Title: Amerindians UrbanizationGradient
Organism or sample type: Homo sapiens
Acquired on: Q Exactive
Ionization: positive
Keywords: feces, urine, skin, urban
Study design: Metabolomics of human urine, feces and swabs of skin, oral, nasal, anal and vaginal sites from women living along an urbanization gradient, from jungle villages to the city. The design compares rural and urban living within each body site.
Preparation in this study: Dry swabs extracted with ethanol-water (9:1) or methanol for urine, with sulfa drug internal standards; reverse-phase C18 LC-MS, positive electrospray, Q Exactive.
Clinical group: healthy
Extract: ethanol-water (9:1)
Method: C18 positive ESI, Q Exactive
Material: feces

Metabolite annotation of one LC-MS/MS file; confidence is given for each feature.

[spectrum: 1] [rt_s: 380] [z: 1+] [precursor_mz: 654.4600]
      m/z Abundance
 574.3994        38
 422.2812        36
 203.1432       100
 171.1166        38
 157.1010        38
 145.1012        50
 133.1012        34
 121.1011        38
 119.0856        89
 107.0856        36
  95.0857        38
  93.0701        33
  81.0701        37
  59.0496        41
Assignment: Level 4: C36H64NO9+.
Annotated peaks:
m/z 574.3994 C30H56NO9+
m/z 203.1432 C14H19O+
m/z 171.1166 C13H15+
m/z 157.1010 C12H13+
m/z 145.1012 C11H13+
m/z 133.1012 C10H13+
m/z 119.0856 C9H11+
m/z 107.0856 C8H11+
m/z 95.0857 C7H11+
m/z 93.0701 C7H9+
m/z 81.0701 C6H9+
m/z 59.0496 C3H7O+

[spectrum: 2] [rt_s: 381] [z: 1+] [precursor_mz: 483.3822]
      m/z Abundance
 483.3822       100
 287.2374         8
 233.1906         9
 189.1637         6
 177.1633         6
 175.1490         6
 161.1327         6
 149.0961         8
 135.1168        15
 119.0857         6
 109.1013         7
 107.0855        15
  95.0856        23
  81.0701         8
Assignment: Ion C32H51O3+, likely [M+H]+ of C32H50O3; structure open. Likely class: Prenol lipids. Confidence 0.93.
Annotated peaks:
m/z 483.3822 C32H51O3+ precursor
m/z 287.2374 C20H31O+
m/z 233.1906 C16H25O+
m/z 189.1637 C14H21+
m/z 177.1633 C13H21+
m/z 175.1490 C13H19+
m/z 161.1327 C12H17+
m/z 149.0961 C10H13O+
m/z 135.1168 C10H15+
m/z 119.0857 C9H11+
m/z 109.1013 C8H13+
m/z 107.0855 C8H11+
m/z 95.0856 C7H11+
m/z 81.0701 C6H9+

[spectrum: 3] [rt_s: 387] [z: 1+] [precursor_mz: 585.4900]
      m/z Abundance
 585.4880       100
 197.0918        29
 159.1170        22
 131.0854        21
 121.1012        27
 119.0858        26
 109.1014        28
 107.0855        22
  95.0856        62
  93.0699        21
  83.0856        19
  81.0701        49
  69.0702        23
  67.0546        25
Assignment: The ion is C38H65O4+. Confidence 0.96.
Annotated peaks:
m/z 585.4880 C38H65O4+ precursor
m/z 159.1170 C12H15+
m/z 131.0854 C10H11+
m/z 119.0858 C9H11+
m/z 109.1014 C8H13+
m/z 107.0855 C8H11+
m/z 95.0856 C7H11+
m/z 93.0699 C7H9+
m/z 83.0856 C6H11+
m/z 81.0701 C6H9+
m/z 69.0702 C5H9+
m/z 67.0546 C5H7+

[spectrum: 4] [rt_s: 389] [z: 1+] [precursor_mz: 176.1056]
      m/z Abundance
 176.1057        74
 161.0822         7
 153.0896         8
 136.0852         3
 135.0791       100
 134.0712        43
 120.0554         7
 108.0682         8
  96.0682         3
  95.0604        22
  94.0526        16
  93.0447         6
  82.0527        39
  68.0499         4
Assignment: No annotation.

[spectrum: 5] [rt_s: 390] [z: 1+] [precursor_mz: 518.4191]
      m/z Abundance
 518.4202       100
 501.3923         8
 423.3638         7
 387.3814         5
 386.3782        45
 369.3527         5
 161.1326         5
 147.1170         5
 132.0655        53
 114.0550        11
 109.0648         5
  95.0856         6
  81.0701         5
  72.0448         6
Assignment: The ion is C32H56NO4+. Confidence 0.93.
Annotated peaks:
m/z 518.4202 C32H56NO4+ precursor
m/z 501.3923 C32H53O4+
m/z 423.3638 C30H47O+
m/z 386.3782 C27H48N+
m/z 369.3527 C27H45+
m/z 161.1326 C12H17+
m/z 147.1170 C11H15+
m/z 132.0655 C5H10NO3+
m/z 114.0550 C5H8NO2+
m/z 109.0648 C7H9O+
m/z 95.0856 C7H11+
m/z 81.0701 C6H9+
m/z 72.0448 C3H6NO+

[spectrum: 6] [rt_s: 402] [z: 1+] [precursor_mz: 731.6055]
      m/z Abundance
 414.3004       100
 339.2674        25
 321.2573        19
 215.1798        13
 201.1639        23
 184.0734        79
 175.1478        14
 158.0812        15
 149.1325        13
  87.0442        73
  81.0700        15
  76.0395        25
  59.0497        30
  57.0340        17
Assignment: Level 3: SM 36:1;O2 | C41H83N2O6P | [M+H]+.
Annotated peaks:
m/z 215.1798 C16H23+
m/z 201.1639 C15H21+
m/z 184.0734 C5H15NO4P+
m/z 175.1478 C13H19+
m/z 158.0812 C7H12NO3+
m/z 149.1325 C11H17+
m/z 87.0442 C4H7O2+
m/z 81.0700 C6H9+
m/z 76.0395 C2H6NO2+
m/z 59.0497 C3H7O+
m/z 57.0340 C3H5O+

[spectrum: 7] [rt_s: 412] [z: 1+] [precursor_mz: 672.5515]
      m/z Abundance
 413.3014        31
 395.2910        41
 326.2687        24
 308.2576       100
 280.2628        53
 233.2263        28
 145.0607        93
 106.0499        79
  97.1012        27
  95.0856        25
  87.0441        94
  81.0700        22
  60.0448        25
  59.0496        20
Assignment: Ion C37H74N3O7+, likely [M+NH4]+ of C37H70N2O7; structure open. Likely class: Carboxylic acids and derivatives. Confidence 0.99.
Annotated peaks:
m/z 413.3014 C22H41N2O5+
m/z 326.2687 C19H36NO3+
m/z 308.2576 C19H34NO2+
m/z 280.2628 C18H34NO+
m/z 233.2263 C17H29+
m/z 145.0607 C5H9N2O3+
m/z 106.0499 C3H8NO3+
m/z 97.1012 C7H13+
m/z 95.0856 C7H11+
m/z 87.0441 C4H7O2+
m/z 81.0700 C6H9+
m/z 60.0448 C2H6NO+
m/z 59.0496 C3H7O+
Candidates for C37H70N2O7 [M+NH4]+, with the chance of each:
CC(C)CCCCCCCCCCCC(=O)OC(CCCCCCCCCCCC(C)C)CC(=O)NCC(=O)NC(CO)C(=O)O 28%
other 72%

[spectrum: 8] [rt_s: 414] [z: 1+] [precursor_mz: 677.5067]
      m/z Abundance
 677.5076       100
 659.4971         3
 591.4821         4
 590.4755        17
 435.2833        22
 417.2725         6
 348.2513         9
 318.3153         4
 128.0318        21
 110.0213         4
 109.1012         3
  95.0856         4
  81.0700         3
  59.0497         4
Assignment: Ion C37H70N2NaO7+, likely [M+Na]+ of C37H70N2O7; structure open. Confidence 0.96.
Annotated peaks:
m/z 677.5076 C37H70N2NaO7+ precursor
m/z 659.4971 C37H68N2NaO6+
m/z 435.2833 C22H40N2NaO5+
m/z 417.2725 C22H38N2NaO4+
m/z 128.0318 C3H7NNaO3+
m/z 110.0213 C3H5NNaO2+
m/z 109.1012 C8H13+
m/z 95.0856 C7H11+
m/z 81.0700 C6H9+
m/z 59.0497 C3H7O+
Candidates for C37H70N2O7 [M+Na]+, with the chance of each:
CC(C)CCCCCCCCCCCC(=O)OC(CCCCCCCCCCCC(C)C)CC(=O)NCC(=O)NC(CO)C(=O)O 44%
NAGlySer 15:0/17:0, CCCCCCCCCCCCCCC(=O)OC(CCCCCCCC)CCCCCCCC(=O)NCC(=O)NC(CO)C(=O)O 16%
CCCC(C)CCCCCCCCCC(CC(=O)NCC(=O)NC(CO)C(=O)O)OC(=O)CCCCCCCCCCCC(C)C 5%
other 35%

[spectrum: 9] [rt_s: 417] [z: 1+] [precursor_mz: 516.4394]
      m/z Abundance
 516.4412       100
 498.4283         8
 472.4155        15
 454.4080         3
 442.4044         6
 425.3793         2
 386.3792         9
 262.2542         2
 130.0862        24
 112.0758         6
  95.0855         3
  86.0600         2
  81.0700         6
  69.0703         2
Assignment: Best ion formula, uncertain: C33H58NO3+. Confidence 0.59.
Annotated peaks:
m/z 516.4412 C33H58NO3+ precursor
m/z 498.4283 C33H56NO2+
m/z 472.4155 C31H54NO2+
m/z 454.4080 C31H52NO+
m/z 442.4044 C30H52NO+
m/z 425.3793 C30H49O+
m/z 386.3792 C27H48N+
m/z 262.2542 C18H32N+
m/z 130.0862 C6H12NO2+
m/z 112.0758 C6H10NO+
m/z 95.0855 C7H11+
m/z 86.0600 C4H8NO+
m/z 81.0700 C6H9+
m/z 69.0703 C5H9+

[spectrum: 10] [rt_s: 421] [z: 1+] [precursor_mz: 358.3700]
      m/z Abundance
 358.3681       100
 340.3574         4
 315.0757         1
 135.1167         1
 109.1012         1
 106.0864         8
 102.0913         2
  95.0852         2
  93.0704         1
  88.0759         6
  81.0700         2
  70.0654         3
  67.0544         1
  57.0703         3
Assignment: The ion is C22H48NO2+. Confidence 1.00.
Annotated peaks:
m/z 358.3681 C22H48NO2+ precursor
m/z 340.3574 C22H46NO+
m/z 135.1167 C10H15+
m/z 109.1012 C8H13+
m/z 95.0852 C7H11+
m/z 93.0704 C7H9+
m/z 81.0700 C6H9+
m/z 67.0544 C5H7+
m/z 57.0703 C4H9+

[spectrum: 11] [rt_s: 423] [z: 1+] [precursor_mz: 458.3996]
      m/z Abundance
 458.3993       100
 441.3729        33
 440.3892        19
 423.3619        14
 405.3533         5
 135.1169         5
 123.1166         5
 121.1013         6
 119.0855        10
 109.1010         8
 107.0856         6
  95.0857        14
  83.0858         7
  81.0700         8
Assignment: The ion is C30H52NO2+. Confidence 1.00.
Annotated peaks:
m/z 458.3993 C30H52NO2+ precursor
m/z 441.3729 C30H49O2+
m/z 440.3892 C30H50NO+
m/z 423.3619 C30H47O+
m/z 405.3533 C30H45+
m/z 135.1169 C10H15+
m/z 123.1166 C9H15+
m/z 119.0855 C9H11+
m/z 109.1010 C8H13+
m/z 107.0856 C8H11+
m/z 95.0857 C7H11+
m/z 83.0858 C6H11+
m/z 81.0700 C6H9+

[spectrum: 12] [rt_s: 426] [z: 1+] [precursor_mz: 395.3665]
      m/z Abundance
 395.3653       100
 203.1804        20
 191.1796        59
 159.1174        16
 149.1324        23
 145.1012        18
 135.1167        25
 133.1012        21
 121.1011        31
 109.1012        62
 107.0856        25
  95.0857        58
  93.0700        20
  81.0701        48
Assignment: The ion is C29H47+. Confidence 0.99.
Annotated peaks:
m/z 395.3653 C29H47+ precursor
m/z 203.1804 C15H23+
m/z 191.1796 C14H23+
m/z 159.1174 C12H15+
m/z 149.1324 C11H17+
m/z 145.1012 C11H13+
m/z 135.1167 C10H15+
m/z 133.1012 C10H13+
m/z 109.1012 C8H13+
m/z 107.0856 C8H11+
m/z 95.0857 C7H11+
m/z 93.0700 C7H9+
m/z 81.0701 C6H9+

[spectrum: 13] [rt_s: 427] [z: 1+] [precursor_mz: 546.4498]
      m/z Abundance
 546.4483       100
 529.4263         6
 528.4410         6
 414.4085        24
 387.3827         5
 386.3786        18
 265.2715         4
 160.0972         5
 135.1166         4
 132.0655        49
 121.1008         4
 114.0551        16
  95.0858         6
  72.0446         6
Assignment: Best ion formula, uncertain: C34H60NO4+. Confidence 0.79.
Annotated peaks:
m/z 546.4483 C34H60NO4+ precursor
m/z 529.4263 C34H57O4+
m/z 528.4410 C34H58NO3+
m/z 414.4085 C29H52N+
m/z 386.3786 C27H48N+
m/z 160.0972 C7H14NO3+
m/z 135.1166 C10H15+
m/z 132.0655 C5H10NO3+
m/z 114.0551 C5H8NO2+
m/z 95.0858 C7H11+
m/z 72.0446 C3H6NO+

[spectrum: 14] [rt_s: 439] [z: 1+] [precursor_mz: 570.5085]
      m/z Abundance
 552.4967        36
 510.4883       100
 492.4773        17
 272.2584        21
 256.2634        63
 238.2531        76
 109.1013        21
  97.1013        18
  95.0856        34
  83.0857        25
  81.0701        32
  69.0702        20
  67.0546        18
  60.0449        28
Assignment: Ion C34H68NO5+, likely [M+H]+ of C34H67NO5; structure open. Confidence 0.99.
Annotated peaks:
m/z 552.4967 C34H66NO4+
m/z 510.4883 C32H64NO3+
m/z 492.4773 C32H62NO2+
m/z 272.2584 C16H34NO2+
m/z 256.2634 C16H34NO+
m/z 238.2531 C16H32N+
m/z 109.1013 C8H13+
m/z 97.1013 C7H13+
m/z 95.0856 C7H11+
m/z 83.0857 C6H11+
m/z 81.0701 C6H9+
m/z 69.0702 C5H9+
m/z 67.0546 C5H7+
m/z 60.0449 C2H6NO+

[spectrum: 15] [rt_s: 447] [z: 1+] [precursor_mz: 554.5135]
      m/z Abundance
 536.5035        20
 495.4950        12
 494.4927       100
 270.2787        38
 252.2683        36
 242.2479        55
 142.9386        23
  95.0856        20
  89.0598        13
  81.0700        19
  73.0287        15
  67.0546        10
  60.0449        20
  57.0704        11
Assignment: Ion C34H68NO4+, likely [M+H]+ of C34H67NO4; structure open. Confidence 0.82.
Annotated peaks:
m/z 536.5035 C34H66NO3+
m/z 494.4927 C32H64NO2+
m/z 270.2787 C17H36NO+
m/z 252.2683 C17H34N+
m/z 242.2479 C15H32NO+
m/z 95.0856 C7H11+
m/z 81.0700 C6H9+
m/z 73.0287 C3H5O2+
m/z 67.0546 C5H7+
m/z 60.0449 C2H6NO+
m/z 57.0704 C4H9+

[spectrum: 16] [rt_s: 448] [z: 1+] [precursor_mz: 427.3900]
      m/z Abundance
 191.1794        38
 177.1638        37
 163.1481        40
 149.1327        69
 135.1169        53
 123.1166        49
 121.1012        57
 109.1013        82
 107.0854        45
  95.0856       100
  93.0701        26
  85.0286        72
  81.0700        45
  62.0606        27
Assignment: Ion C30H51O+, likely [M+H]+ of C30H50O; structure open. Confidence 0.93.
Annotated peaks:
m/z 191.1794 C14H23+
m/z 177.1638 C13H21+
m/z 163.1481 C12H19+
m/z 149.1327 C11H17+
m/z 135.1169 C10H15+
m/z 123.1166 C9H15+
m/z 109.1013 C8H13+
m/z 107.0854 C8H11+
m/z 95.0856 C7H11+
m/z 93.0701 C7H9+
m/z 81.0700 C6H9+
Candidates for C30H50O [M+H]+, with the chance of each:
Friedelin, CC1C(=O)CCC2C1(C)CCC1C2(C)CCC2(C)C3CC(C)(C)CCC3(C)CCC12C 42%
Germanicol, CC1(C)C=C2C3CCC4C5(C)CCC(O)C(C)(C)C5CCC4(C)C3(C)CCC2(C)CC1 8%
CC1C(=O)CCC2C1(C)CCC1(C)C3(C)CCC4(C)CCC(C)(C)CC4C3CCC21C 5%
CC1CC(C)(C)CC2C1CCC1(C)C3CCC4(C)C(C)C(=O)CCC4C3(C)CCC21C 3%
other 42%

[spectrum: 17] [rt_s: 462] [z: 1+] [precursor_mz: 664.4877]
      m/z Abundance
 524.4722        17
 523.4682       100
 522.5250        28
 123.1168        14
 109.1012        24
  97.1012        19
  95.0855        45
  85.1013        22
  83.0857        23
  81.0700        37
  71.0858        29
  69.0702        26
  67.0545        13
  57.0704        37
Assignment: The ion is C35H71NO8P+. Confidence 1.00.
Annotated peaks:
m/z 523.4682 C33H63O4+
m/z 522.5250 C34H68NO2+
m/z 123.1168 C9H15+
m/z 109.1012 C8H13+
m/z 97.1012 C7H13+
m/z 95.0855 C7H11+
m/z 85.1013 C6H13+
m/z 83.0857 C6H11+
m/z 81.0700 C6H9+
m/z 71.0858 C5H11+
m/z 69.0702 C5H9+
m/z 67.0545 C5H7+
m/z 57.0704 C4H9+

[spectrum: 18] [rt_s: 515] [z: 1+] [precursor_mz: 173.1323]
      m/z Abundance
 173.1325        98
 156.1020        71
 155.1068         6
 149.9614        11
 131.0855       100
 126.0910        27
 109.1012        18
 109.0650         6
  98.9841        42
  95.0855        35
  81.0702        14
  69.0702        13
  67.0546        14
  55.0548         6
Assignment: The ion is C13H17+. Confidence 0.96.
Annotated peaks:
m/z 173.1325 C13H17+ precursor
m/z 131.0855 C10H11+
m/z 109.1012 C8H13+
m/z 95.0855 C7H11+
m/z 81.0702 C6H9+
m/z 69.0702 C5H9+
m/z 67.0546 C5H7+
m/z 55.0548 C4H7+
